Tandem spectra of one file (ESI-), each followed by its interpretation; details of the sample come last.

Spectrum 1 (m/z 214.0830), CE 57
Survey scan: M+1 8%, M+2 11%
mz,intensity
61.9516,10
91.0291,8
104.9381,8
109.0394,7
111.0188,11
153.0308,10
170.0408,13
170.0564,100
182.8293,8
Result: Likely formula C8H13N3O4 ([M-H]-, ion C8H12N3O4-). Elutes at 121 s.
Annotated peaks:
- 170.0564: C6H8N3O3-
- 153.0308: C6H5N2O3-
- 111.0188: C4H3N2O2-
- 109.0394: C5H5N2O-
- 91.0291: C5H3N2-

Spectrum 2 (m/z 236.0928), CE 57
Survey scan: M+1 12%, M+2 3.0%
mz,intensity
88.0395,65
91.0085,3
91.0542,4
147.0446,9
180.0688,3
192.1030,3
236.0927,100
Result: Likely formula C12H15NO4 ([M-H]-, ion C12H14NO4-). Elutes at 48 s.
Annotated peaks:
- 236.0927: precursor
- 192.1030: C11H14NO2-
- 147.0446: C9H7O2-
- 91.0542: C7H7-
- 88.0395: C3H6NO2-
Candidates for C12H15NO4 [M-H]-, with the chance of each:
- 1-carboxyethylphenylalanine, CC(NC(Cc1ccccc1)C(=O)O)C(=O)O, p=0.13
- 2-[(2-methoxyacetyl)amino]-3-phenylpropanoic acid, COCC(=O)NC(Cc1ccccc1)C(=O)O, p=0.04
- something else, p=0.83

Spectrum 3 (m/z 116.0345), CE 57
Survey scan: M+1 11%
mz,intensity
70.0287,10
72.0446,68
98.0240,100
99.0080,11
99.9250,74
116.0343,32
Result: Composition C4H6NO3-; not identified further. Elutes at 58 s.
Annotated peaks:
- 116.0343: precursor
- 99.0080: C4H3O3-
- 98.0240: C4H4NO2-
- 72.0446: C3H6NO-
- 70.0287: C3H4NO-

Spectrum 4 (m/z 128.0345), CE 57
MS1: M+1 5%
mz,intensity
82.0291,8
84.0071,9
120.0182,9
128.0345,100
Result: Composition C5H6NO3-; not identified further. Elutes at 89 s.
Annotated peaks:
- 128.0345: precursor
- 84.0071: C3H2NO2-
- 82.0291: C4H4NO-

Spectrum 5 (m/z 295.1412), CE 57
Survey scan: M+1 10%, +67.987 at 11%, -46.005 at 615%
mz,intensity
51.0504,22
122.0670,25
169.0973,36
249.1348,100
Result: Composition C13H19N4O4-; not identified further. Another ion of the same compound would help confirm this. Elutes at 119 s.
Annotated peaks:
- 249.1348: C12H17N4O2-
- 169.0973: C8H13N2O2-

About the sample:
Instrument: Thermo Q Exactive HF hybrid Orbitrap
Study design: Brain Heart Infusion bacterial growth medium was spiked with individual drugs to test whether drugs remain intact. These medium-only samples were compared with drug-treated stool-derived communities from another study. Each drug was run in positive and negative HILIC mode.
Dose: 20 µM
Run type: medium control
Medium: Brain Heart Infusion
Material: bacterial growth medium
Treatment: Milnacipranhydrochloride
Data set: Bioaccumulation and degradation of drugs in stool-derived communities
